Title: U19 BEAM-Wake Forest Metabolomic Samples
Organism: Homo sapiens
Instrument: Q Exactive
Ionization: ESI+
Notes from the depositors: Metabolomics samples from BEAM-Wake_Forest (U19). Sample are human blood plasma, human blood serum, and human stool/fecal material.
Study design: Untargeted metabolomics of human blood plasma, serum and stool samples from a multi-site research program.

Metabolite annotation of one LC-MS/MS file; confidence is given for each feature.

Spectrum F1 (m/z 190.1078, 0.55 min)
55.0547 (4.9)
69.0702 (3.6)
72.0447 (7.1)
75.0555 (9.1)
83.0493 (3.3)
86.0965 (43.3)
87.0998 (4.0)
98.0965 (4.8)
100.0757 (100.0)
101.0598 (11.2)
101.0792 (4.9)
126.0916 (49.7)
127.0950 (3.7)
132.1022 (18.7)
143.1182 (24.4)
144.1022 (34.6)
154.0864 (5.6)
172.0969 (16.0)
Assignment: Composition C8H16NO4+; not identified further. Likely class: Carboxylic acids and derivatives.
Fragment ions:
- 55.0547 C4H7+
- 72.0447 C3H6NO+
- 86.0965 C5H12N+
- 98.0965 C6H12N+ loss of C2H4O4
- 100.0757 C5H10NO+ loss of C3H6O3
- 101.0598 C5H9O2+ loss of C3H7NO2
- 126.0916 C7H12NO+ loss of CH2O2 + H2O
- 132.1022 C6H14NO2+ loss of C2H2O2
- 144.1022 C7H14NO2+ loss of CH2O2
- 154.0864 C8H12NO2+ loss of 2 H2O
- 172.0969 C8H14NO3+ loss of H2O

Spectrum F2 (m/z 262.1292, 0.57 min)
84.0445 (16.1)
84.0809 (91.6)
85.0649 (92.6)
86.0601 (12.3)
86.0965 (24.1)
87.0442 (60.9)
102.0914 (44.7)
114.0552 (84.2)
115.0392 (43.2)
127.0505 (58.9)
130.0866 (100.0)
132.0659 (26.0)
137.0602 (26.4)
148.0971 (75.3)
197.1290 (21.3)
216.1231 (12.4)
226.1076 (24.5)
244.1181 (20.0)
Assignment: Likely formula C11H19NO6 ([M+H]+, ion C11H20NO6+). Likely class: Carboxylic acids and derivatives.
Fragment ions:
- 84.0445 C4H6NO+
- 84.0809 C5H10N+
- 85.0649 C5H9O+
- 86.0601 C4H8NO+
- 86.0965 C5H12N+
- 87.0442 C4H7O2+
- 102.0914 C5H12NO+
- 114.0552 C5H8NO2+
- 115.0392 C5H7O3+
- 130.0866 C6H12NO2+
- 132.0659 C5H10NO3+
- 137.0602 C8H9O2+
- 148.0971 C6H14NO3+
- 216.1231 C10H18NO4+ loss of CH2O2
- 226.1076 C11H16NO4+ loss of 2 H2O
- 244.1181 C11H18NO5+ loss of H2O

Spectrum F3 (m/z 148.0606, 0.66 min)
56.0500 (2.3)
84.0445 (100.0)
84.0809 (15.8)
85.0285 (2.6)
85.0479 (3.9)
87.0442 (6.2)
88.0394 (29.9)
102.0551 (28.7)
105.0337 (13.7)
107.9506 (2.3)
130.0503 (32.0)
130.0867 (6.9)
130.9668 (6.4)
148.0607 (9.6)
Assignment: [M+H]+ of C5H9NO4: glutamic acid, NC(CCC(=O)O)C(=O)O. Likely class: Carboxylic acids and derivatives.
Chance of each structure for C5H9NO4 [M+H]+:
- glutamic acid, NC(CCC(=O)O)C(=O)O (93%)
- not listed (7%)
Fragment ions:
- 84.0445 C4H6NO+ loss of CH2O2 + H2O
- 87.0442 C4H7O2+ loss of CH3NO2
- 88.0394 C3H6NO2+ loss of C2H4O2
- 102.0551 C4H8NO2+ loss of CH2O2
- 130.0503 C5H8NO3+ loss of H2O
- 148.0607 C5H10NO4+ (precursor)

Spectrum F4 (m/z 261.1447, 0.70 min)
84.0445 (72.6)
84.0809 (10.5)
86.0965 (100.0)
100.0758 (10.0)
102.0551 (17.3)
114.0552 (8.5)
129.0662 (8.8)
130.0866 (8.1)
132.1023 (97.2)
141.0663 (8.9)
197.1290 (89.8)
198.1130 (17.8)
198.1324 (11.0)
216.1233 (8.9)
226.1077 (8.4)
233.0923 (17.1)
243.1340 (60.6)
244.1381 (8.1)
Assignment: Likely formula C11H20N2O5 ([M+H]+, ion C11H21N2O5+). Likely class: Carboxylic acids and derivatives.
Chance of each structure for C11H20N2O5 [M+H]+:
- glutamylisoleucine, CCC(C)C(NC(=O)C(N)CCC(=O)O)C(=O)O (43%)
- Glu-Leu, CC(C)CC(NC(=O)C(N)CCC(=O)O)C(=O)O (3%)
- gamma-Glu-Ile, CCC(C)C(NC(=O)CCC(N)C(=O)O)C(=O)O (3%)
- not listed (51%)
Fragment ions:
- 84.0445 C4H6NO+
- 84.0809 C5H10N+
- 86.0965 C5H12N+
- 100.0758 C5H10NO+
- 102.0551 C4H8NO2+
- 114.0552 C5H8NO2+
- 129.0662 C5H9N2O2+
- 130.0866 C6H12NO2+
- 132.1023 C6H14NO2+
- 141.0663 C6H9N2O2+
- 197.1290 C10H17N2O2+ loss of CH2O2 + H2O
- 198.1130 C10H16NO3+ loss of CH5NO2
- 216.1233 C10H18NO4+ loss of CH3NO
- 226.1077 C11H16NO4+ loss of H2O + NH3
- 243.1340 C11H19N2O4+ loss of H2O

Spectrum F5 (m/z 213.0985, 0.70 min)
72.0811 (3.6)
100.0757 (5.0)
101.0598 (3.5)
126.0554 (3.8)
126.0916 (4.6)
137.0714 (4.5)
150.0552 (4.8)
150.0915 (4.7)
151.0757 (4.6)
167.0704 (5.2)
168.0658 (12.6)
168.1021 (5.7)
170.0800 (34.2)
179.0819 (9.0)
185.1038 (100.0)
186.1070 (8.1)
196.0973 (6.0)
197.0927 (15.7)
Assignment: Likely formula C8H12N4O3 ([M+H]+, ion C8H13N4O3+).
Chance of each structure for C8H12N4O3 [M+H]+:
- CN(C=O)c1c(N)n(C)c(=O)n(C)c1=O (48%)
- not listed (52%)
Fragment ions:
- 100.0757 C5H10NO+
- 126.0916 C7H12NO+ loss of CHN3O2
- 137.0714 C7H9N2O+ loss of CH4N2O2
- 170.0800 C6H10N4O2+•
- 185.1038 C7H13N4O2+ loss of CO

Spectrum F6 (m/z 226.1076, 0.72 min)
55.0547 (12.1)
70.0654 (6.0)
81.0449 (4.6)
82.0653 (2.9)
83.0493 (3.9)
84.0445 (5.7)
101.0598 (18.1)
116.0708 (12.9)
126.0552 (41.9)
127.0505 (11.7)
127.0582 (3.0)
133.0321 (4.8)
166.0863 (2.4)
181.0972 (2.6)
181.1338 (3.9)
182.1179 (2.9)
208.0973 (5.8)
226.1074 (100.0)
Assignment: Likely formula C11H15NO4 ([M+H]+, ion C11H16NO4+).
Chance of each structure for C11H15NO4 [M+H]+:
- 5-(3-hydroxy-2-methyl-4-oxo-1-pyridinyl)pentanoic acid, Cc1c(O)c(=O)ccn1CCCCC(=O)O (17%)
- Cc1cc(O)cc(=O)n1CCCCC(=O)O (in silico) (6%)
- not listed (77%)
Fragment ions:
- 55.0547 C4H7+
- 70.0654 C4H8N+
- 82.0653 C5H8N+
- 83.0493 C5H7O+
- 84.0445 C4H6NO+
- 101.0598 C5H9O2+
- 116.0708 C5H10NO2+
- 126.0552 C6H8NO2+
- 166.0863 C9H12NO2+ loss of C2H4O2
- 182.1179 C10H16NO2+ loss of CO2
- 208.0973 C11H14NO3+ loss of H2O
- 226.1074 C11H16NO4+ (precursor)

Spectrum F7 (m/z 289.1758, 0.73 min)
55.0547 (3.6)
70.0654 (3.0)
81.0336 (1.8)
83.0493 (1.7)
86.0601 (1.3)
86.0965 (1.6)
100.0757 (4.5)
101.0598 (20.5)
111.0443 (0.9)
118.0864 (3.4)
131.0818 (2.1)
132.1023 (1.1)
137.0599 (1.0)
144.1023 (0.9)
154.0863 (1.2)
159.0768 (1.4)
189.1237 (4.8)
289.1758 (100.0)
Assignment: Composition C13H25N2O5+; not identified further.
Fragment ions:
- 55.0547 C4H7+
- 70.0654 C4H8N+
- 81.0336 C5H5O+
- 83.0493 C5H7O+
- 86.0601 C4H8NO+
- 86.0965 C5H12N+
- 100.0757 C5H10NO+
- 101.0598 C5H9O2+
- 111.0443 C6H7O2+
- 118.0864 C5H12NO2+
- 131.0818 C5H11N2O2+
- 132.1023 C6H14NO2+
- 137.0599 C8H9O2+
- 144.1023 C7H14NO2+
- 154.0863 C8H12NO2+
- 159.0768 C6H11N2O3+
- 189.1237 C8H17N2O3+
- 289.1758 C13H25N2O5+ (precursor)

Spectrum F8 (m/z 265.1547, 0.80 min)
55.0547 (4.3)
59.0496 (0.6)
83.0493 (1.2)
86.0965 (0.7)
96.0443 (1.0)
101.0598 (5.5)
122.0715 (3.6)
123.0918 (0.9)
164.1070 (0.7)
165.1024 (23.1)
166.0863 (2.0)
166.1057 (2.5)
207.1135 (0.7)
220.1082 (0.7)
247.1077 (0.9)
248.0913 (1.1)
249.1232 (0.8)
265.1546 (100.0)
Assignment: Composition C14H21N2O3+; not identified further.
Fragment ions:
- 55.0547 C4H7+
- 83.0493 C5H7O+
- 96.0443 C5H6NO+
- 101.0598 C5H9O2+
- 165.1024 C9H13N2O+
- 166.0863 C9H12NO2+ loss of C5H9NO
- 265.1546 C14H21N2O3+ (precursor)

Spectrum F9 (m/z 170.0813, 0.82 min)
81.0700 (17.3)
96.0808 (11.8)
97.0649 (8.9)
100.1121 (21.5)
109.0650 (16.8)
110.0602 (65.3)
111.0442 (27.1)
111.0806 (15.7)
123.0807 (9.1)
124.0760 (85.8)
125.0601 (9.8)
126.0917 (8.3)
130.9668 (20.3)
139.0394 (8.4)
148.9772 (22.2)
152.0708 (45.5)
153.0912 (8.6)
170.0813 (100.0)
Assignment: Composition C8H12NO3+; not identified further.
Fragment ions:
- 81.0700 C6H9+ loss of C2H3NO3
- 96.0808 C6H10N+ loss of C2H2O3
- 97.0649 C6H9O+ loss of C2H3NO2
- 109.0650 C7H9O+ loss of CH3NO2
- 110.0602 C6H8NO+ loss of C2H4O2
- 111.0442 C6H7O2+ loss of C2H5NO
- 111.0806 C7H11O+ loss of CHNO2
- 124.0760 C7H10NO+ loss of CH2O2
- 125.0601 C7H9O2+ loss of CH3NO
- 126.0917 C7H12NO+ loss of CO2
- 139.0394 C7H7O3+ loss of CH5N
- 152.0708 C8H10NO2+ loss of H2O
- 170.0813 C8H12NO3+ (precursor)

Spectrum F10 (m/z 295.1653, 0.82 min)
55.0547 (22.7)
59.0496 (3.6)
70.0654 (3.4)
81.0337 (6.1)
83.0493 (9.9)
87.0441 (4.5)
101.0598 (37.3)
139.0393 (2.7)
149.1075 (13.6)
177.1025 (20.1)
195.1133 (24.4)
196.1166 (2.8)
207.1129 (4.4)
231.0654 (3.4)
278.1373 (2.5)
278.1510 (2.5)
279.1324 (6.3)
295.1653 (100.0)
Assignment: Composition C15H23N2O4+; not identified further.
Fragment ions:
- 55.0547 C4H7+
- 59.0496 C3H7O+
- 70.0654 C4H8N+
- 81.0337 C5H5O+
- 83.0493 C5H7O+
- 87.0441 C4H7O2+
- 101.0598 C5H9O2+
- 139.0393 C7H7O3+
- 149.1075 C9H13N2+
- 177.1025 C10H13N2O+
- 195.1133 C10H15N2O2+
- 207.1129 C11H15N2O2+ loss of C4H8O2
- 295.1653 C15H23N2O4+ (precursor)

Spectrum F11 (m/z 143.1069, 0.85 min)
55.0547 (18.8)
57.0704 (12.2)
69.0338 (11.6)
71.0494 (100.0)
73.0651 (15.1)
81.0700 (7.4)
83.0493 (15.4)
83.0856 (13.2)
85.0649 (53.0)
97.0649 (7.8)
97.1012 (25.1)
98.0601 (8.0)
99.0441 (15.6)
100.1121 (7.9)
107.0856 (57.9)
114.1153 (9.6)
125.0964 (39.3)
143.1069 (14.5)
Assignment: Composition C8H15O2+; not identified further.
Fragment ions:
- 55.0547 C4H7+ loss of C4H8O2
- 57.0704 C4H9+ loss of C4H6O2
- 69.0338 C4H5O+ loss of C4H10O
- 71.0494 C4H7O+ loss of C4H8O
- 73.0651 C4H9O+ loss of C4H6O
- 81.0700 C6H9+ loss of C2H6O2
- 83.0493 C5H7O+ loss of C3H8O
- 83.0856 C6H11+ loss of C2H4O2
- 85.0649 C5H9O+ loss of C3H6O
- 97.0649 C6H9O+ loss of C2H6O
- 97.1012 C7H13+ loss of CH2O2
- 99.0441 C5H7O2+ loss of C3H8
- 107.0856 C8H11+ loss of 2 H2O
- 125.0964 C8H13O+ loss of H2O
- 143.1069 C8H15O2+ (precursor)

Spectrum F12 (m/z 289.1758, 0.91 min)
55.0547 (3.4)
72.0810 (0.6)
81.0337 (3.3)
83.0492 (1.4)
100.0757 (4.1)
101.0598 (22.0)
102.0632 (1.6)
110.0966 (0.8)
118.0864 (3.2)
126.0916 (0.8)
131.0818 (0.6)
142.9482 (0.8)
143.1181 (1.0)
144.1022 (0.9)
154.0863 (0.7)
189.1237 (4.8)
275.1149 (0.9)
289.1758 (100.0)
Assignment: Composition C13H25N2O5+; not identified further.
Fragment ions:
- 55.0547 C4H7+
- 81.0337 C5H5O+
- 83.0492 C5H7O+
- 100.0757 C5H10NO+
- 101.0598 C5H9O2+
- 118.0864 C5H12NO2+
- 143.1181 C7H15N2O+
- 189.1237 C8H17N2O3+
- 289.1758 C13H25N2O5+ (precursor)

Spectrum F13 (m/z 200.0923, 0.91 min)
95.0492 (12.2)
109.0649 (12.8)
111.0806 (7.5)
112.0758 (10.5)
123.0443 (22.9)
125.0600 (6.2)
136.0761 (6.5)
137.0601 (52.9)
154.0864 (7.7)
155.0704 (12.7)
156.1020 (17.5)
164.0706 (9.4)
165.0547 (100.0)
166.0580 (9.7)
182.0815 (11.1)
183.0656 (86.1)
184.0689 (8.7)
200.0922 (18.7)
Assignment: Composition C9H14NO4+; not identified further.
Fragment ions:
- 95.0492 C6H7O+
- 109.0649 C7H9O+ loss of C2H5NO3
- 111.0806 C7H11O+ loss of C2H3NO3
- 112.0758 C6H10NO+ loss of C3H4O3
- 123.0443 C7H7O2+ loss of C2H7NO2
- 125.0600 C7H9O2+ loss of C2H5NO2
- 136.0761 C8H10NO+ loss of CH2O2 + H2O
- 137.0601 C8H9O2+ loss of CH5NO2
- 154.0864 C8H12NO2+ loss of CH2O2
- 155.0704 C8H11O3+ loss of CH3NO
- 156.1020 C8H14NO2+ loss of CO2
- 164.0706 C9H10NO2+ loss of 2 H2O
- 165.0547 C9H9O3+ loss of H2O + NH3
- 182.0815 C9H12NO3+ loss of H2O
- 183.0656 C9H11O4+ loss of NH3
- 200.0922 C9H14NO4+ (precursor)

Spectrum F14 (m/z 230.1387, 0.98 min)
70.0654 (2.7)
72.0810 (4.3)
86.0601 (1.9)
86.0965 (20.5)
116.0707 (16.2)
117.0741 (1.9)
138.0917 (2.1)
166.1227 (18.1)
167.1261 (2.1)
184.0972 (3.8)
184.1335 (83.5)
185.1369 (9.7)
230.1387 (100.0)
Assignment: Likely formula C11H19NO4 ([M+H]+, ion C11H20NO4+). Likely class: Carboxylic acids and derivatives.
Fragment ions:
- 72.0810 C4H10N+
- 86.0965 C5H12N+
- 116.0707 C5H10NO2+
- 166.1227 C10H16NO+ loss of CH2O2 + H2O
- 184.0972 C9H14NO3+ loss of C2H6O
- 184.1335 C10H18NO2+ loss of CH2O2
- 230.1387 C11H20NO4+ (precursor)

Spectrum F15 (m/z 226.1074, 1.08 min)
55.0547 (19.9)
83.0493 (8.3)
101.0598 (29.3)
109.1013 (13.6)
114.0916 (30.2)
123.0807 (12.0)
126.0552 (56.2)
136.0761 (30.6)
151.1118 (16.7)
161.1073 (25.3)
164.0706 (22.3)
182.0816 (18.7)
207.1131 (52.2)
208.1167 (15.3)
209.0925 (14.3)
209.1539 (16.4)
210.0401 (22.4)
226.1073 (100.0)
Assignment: Composition C11H16NO4+; not identified further.
Fragment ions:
- 55.0547 C4H7+
- 83.0493 C5H7O+
- 101.0598 C5H9O2+
- 109.1013 C8H13+
- 114.0916 C6H12NO+
- 123.0807 C8H11O+
- 126.0552 C6H8NO2+
- 136.0761 C8H10NO+ loss of C3H6O3
- 151.1118 C10H15O+ loss of CHNO3
- 164.0706 C9H10NO2+ loss of C2H6O2
- 182.0816 C9H12NO3+ loss of C2H4O
- 226.1073 C11H16NO4+ (precursor)

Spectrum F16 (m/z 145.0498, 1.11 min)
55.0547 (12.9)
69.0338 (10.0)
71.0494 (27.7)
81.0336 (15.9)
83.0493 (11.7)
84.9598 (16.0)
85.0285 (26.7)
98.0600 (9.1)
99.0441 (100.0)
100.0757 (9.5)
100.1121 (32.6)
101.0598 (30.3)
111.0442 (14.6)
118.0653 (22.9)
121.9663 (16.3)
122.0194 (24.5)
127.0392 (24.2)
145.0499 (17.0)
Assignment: Composition C6H9O4+; not identified further.
Fragment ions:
- 55.0547 C4H7+ loss of C2H2O4
- 69.0338 C4H5O+ loss of C2H4O3
- 71.0494 C4H7O+ loss of C2H2O3
- 81.0336 C5H5O+ loss of CH2O2 + H2O
- 83.0493 C5H7O+ loss of CH2O3
- 85.0285 C4H5O2+ loss of C2H4O2
- 99.0441 C5H7O2+ loss of CH2O2
- 101.0598 C5H9O2+ loss of CO2
- 127.0392 C6H7O3+ loss of H2O
- 145.0499 C6H9O4+ (precursor)

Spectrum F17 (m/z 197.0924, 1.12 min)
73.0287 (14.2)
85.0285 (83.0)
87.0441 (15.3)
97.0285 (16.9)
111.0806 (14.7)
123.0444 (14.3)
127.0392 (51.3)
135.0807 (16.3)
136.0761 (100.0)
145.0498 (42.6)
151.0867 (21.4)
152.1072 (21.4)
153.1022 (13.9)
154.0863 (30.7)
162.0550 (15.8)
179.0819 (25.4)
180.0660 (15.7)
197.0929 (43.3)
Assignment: Ion C9H13N2O3+; neutral C9H12N2O3, RDBE 5; structure open.
Fragment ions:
- 73.0287 C3H5O2+
- 85.0285 C4H5O2+
- 87.0441 C4H7O2+
- 97.0285 C5H5O2+
- 111.0806 C7H11O+ loss of C2H2N2O2
- 123.0444 C7H7O2+ loss of C2H6N2O
- 127.0392 C6H7O3+ loss of C3H6N2
- 136.0761 C8H10NO+ loss of CH3NO2
- 151.0867 C8H11N2O+ loss of CH2O2
- 153.1022 C8H13N2O+ loss of CO2
- 154.0863 C8H12NO2+ loss of HNCO
- 162.0550 C9H8NO2+ loss of H2O + NH3
- 179.0819 C9H11N2O2+ loss of H2O
- 180.0660 C9H10NO3+ loss of NH3
- 197.0929 C9H13N2O3+ (precursor)

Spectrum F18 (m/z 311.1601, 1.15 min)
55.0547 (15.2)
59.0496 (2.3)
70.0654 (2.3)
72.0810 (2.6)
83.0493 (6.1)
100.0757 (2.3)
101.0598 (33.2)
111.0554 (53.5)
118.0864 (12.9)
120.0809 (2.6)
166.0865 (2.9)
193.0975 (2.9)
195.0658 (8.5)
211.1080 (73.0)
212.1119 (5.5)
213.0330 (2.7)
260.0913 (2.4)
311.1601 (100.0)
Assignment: Ion C15H23N2O5+; neutral C15H22N2O5, RDBE 6; structure open.
Fragment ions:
- 55.0547 C4H7+
- 83.0493 C5H7O+
- 101.0598 C5H9O2+
- 111.0554 C5H7N2O+
- 118.0864 C5H12NO2+
- 193.0975 C10H13N2O2+
- 195.0658 C10H11O4+
- 211.1080 C10H15N2O3+
- 311.1601 C15H23N2O5+ (precursor)

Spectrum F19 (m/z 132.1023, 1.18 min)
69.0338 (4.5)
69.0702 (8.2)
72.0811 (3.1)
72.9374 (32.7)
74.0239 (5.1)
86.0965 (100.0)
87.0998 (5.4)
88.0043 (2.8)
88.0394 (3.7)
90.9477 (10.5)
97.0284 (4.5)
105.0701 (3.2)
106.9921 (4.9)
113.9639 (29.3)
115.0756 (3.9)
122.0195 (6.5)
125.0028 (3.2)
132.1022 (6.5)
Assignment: Likely formula C6H13NO2 ([M+H]+, ion C6H14NO2+). Likely class: Carboxylic acids and derivatives.
Chance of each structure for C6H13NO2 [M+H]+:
- Leucine, CC(C)CC(N)C(=O)O (22%)
- Isoleucine, CCC(C)C(N)C(=O)O (12%)
- Norleucine, CCCCC(N)C(=O)O (5%)
- not listed (61%)
Fragment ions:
- 69.0338 C4H5O+ loss of C2H9NO
- 69.0702 C5H9+ loss of CH5NO2
- 74.0239 C2H4NO2+ loss of C4H10
- 86.0965 C5H12N+ loss of CH2O2
- 132.1022 C6H14NO2+ (precursor)

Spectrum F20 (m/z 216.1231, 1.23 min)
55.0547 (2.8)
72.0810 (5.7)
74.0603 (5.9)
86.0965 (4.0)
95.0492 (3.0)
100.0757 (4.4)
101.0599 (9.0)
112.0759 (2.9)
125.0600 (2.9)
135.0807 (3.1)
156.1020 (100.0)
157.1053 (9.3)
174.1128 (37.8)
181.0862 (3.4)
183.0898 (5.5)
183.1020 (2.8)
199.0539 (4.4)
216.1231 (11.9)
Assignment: Composition C10H18NO4+; not identified further.
Fragment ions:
- 72.0810 C4H10N+
- 74.0603 C3H8NO+
- 100.0757 C5H10NO+
- 101.0599 C5H9O2+
- 156.1020 C8H14NO2+ loss of C2H4O2
- 174.1128 C8H16NO3+ loss of C2H2O
- 216.1231 C10H18NO4+ (precursor)

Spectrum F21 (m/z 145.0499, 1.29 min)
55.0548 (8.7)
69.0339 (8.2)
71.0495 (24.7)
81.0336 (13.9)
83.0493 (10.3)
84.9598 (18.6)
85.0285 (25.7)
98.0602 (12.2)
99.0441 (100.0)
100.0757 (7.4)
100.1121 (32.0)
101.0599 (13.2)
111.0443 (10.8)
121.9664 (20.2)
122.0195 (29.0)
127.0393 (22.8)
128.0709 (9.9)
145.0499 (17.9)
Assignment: Composition C6H9O4+; not identified further.
Fragment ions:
- 55.0548 C4H7+ loss of C2H2O4
- 69.0339 C4H5O+ loss of C2H4O3
- 71.0495 C4H7O+ loss of C2H2O3
- 81.0336 C5H5O+ loss of CH2O2 + H2O
- 83.0493 C5H7O+ loss of CH2O3
- 85.0285 C4H5O2+ loss of C2H4O2
- 99.0441 C5H7O2+ loss of CH2O2
- 101.0599 C5H9O2+ loss of CO2
- 127.0393 C6H7O3+ loss of H2O
- 145.0499 C6H9O4+ (precursor)

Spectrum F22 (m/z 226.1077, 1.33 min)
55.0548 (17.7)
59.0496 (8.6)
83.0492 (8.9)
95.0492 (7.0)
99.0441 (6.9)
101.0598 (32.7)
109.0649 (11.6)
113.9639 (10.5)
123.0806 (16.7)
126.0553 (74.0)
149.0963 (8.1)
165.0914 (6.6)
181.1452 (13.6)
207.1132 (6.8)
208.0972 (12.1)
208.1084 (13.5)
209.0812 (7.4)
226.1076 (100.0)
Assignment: Likely formula C11H15NO4 ([M+H]+, ion C11H16NO4+).
Chance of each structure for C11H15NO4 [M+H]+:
- 5-(3-hydroxy-2-methyl-4-oxo-1-pyridinyl)pentanoic acid, Cc1c(O)c(=O)ccn1CCCCC(=O)O (17%)
- not listed (83%)
Fragment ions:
- 55.0548 C4H7+
- 59.0496 C3H7O+
- 83.0492 C5H7O+
- 95.0492 C6H7O+
- 99.0441 C5H7O2+
- 101.0598 C5H9O2+
- 109.0649 C7H9O+
- 123.0806 C8H11O+
- 126.0553 C6H8NO2+
- 149.0963 C10H13O+ loss of CH3NO3
- 165.0914 C10H13O2+ loss of CH3NO2
- 208.0972 C11H14NO3+ loss of H2O
- 209.0812 C11H13O4+ loss of NH3
- 226.1076 C11H16NO4+ (precursor)

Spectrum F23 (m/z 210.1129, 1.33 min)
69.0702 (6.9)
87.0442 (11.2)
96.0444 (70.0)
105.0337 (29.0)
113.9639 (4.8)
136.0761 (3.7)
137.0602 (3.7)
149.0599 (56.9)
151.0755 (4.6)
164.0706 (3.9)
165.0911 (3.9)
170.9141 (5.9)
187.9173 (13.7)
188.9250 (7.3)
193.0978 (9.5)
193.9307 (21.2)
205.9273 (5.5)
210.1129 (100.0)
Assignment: Composition C11H16NO3+; not identified further.
Chance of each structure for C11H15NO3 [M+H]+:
- N,N-bis(2-hydroxyethyl)benzamide, O=C(c1ccccc1)N(CCO)CCO (22%)
- not listed (78%)
Fragment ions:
- 69.0702 C5H9+
- 87.0442 C4H7O2+
- 96.0444 C5H6NO+
- 105.0337 C7H5O+
- 136.0761 C8H10NO+ loss of C3H6O2
- 137.0602 C8H9O2+ loss of C3H7NO
- 149.0599 C9H9O2+ loss of C2H7NO
- 151.0755 C9H11O2+ loss of C2H5NO
- 164.0706 C9H10NO2+ loss of C2H6O
- 165.0911 C10H13O2+ loss of CH3NO
- 210.1129 C11H16NO3+ (precursor)

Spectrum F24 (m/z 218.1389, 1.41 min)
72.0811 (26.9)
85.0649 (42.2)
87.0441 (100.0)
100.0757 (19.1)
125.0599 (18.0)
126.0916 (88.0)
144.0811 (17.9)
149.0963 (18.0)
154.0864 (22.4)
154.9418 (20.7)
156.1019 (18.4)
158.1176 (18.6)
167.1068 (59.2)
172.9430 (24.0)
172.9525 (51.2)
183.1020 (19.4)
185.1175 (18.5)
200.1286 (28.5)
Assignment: Composition C10H20NO4+; not identified further.
Fragment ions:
- 72.0811 C4H10N+
- 85.0649 C5H9O+
- 87.0441 C4H7O2+
- 100.0757 C5H10NO+
- 125.0599 C7H9O2+ loss of C3H11NO2
- 126.0916 C7H12NO+ loss of C3H8O3
- 154.0864 C8H12NO2+ loss of C2H8O2
- 156.1019 C8H14NO2+ loss of C2H6O2
- 158.1176 C8H16NO2+ loss of C2H4O2
- 183.1020 C10H15O3+ loss of H2O + NH3
- 200.1286 C10H18NO3+ loss of H2O

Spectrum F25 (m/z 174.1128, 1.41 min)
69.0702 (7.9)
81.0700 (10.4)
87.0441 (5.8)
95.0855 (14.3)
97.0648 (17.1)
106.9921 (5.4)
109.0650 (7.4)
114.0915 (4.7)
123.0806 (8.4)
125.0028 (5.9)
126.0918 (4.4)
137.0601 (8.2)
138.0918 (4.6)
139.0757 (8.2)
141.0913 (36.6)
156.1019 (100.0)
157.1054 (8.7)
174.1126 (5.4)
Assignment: Composition C8H16NO3+; not identified further.
Fragment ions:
- 69.0702 C5H9+
- 81.0700 C6H9+ loss of C2H7NO3
- 87.0441 C4H7O2+ loss of C4H9NO
- 95.0855 C7H11+ loss of CH5NO3
- 97.0648 C6H9O+ loss of C2H7NO2
- 109.0650 C7H9O+ loss of CH7NO2
- 114.0915 C6H12NO+ loss of C2H4O2
- 126.0918 C7H12NO+ loss of CH4O2
- 138.0918 C8H12NO+ loss of 2 H2O
- 139.0757 C8H11O2+ loss of H2O + NH3
- 156.1019 C8H14NO2+ loss of H2O
- 174.1126 C8H16NO3+ (precursor)

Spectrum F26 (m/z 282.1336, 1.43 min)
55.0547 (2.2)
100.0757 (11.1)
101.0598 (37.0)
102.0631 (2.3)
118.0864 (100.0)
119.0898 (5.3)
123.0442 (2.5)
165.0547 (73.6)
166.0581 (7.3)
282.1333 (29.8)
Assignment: Tentative composition C14H20NO5+.
Fragment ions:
- 100.0757 C5H10NO+
- 101.0598 C5H9O2+
- 118.0864 C5H12NO2+
- 165.0547 C9H9O3+
- 282.1333 C14H20NO5+ (precursor)

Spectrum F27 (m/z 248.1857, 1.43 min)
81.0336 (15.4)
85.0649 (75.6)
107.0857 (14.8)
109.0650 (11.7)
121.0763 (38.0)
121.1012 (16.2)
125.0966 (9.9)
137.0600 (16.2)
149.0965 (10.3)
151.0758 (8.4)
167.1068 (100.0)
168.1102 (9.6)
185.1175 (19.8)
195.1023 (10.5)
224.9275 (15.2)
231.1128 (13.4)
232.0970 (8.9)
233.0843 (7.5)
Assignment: Likely formula C12H22O4 ([M+NH4]+, ion C12H26NO4+).
Fragment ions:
- 81.0336 C5H5O+
- 85.0649 C5H9O+
- 107.0857 C8H11+
- 109.0650 C7H9O+
- 121.1012 C9H13+
- 125.0966 C8H13O+
- 149.0965 C10H13O+ loss of C2H13NO3
- 167.1068 C10H15O2+ loss of C2H11NO2
- 185.1175 C10H17O3+ loss of C2H9NO

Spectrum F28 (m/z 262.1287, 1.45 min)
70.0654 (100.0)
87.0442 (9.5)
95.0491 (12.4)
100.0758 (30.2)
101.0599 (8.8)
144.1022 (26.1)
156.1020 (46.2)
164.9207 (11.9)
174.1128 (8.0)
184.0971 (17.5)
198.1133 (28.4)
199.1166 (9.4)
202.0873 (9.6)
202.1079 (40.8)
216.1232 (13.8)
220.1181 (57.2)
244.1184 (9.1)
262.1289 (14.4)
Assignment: Composition C11H20NO6+; not identified further. Likely class: Carboxylic acids and derivatives.
Fragment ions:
- 70.0654 C4H8N+
- 87.0442 C4H7O2+
- 95.0491 C6H7O+
- 100.0758 C5H10NO+
- 101.0599 C5H9O2+
- 144.1022 C7H14NO2+
- 156.1020 C8H14NO2+
- 174.1128 C8H16NO3+ loss of C3H4O3
- 184.0971 C9H14NO3+ loss of C2H6O3
- 198.1133 C10H16NO3+ loss of CH2O2 + H2O
- 202.1079 C9H16NO4+ loss of C2H4O2
- 216.1232 C10H18NO4+ loss of CH2O2
- 220.1181 C9H18NO5+ loss of C2H2O
- 244.1184 C11H18NO5+ loss of H2O
- 262.1289 C11H20NO6+ (precursor)

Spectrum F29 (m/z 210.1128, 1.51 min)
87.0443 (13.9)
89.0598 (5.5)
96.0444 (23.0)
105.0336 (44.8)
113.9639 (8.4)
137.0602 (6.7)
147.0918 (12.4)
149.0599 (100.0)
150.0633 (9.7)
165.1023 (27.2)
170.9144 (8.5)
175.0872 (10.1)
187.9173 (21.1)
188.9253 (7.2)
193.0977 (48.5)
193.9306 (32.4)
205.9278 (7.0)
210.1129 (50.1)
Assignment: Composition C11H16NO3+; not identified further.
Fragment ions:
- 87.0443 C4H7O2+
- 96.0444 C5H6NO+
- 105.0336 C7H5O+
- 137.0602 C8H9O2+ loss of C3H7NO
- 149.0599 C9H9O2+ loss of C2H7NO
- 210.1129 C11H16NO3+ (precursor)
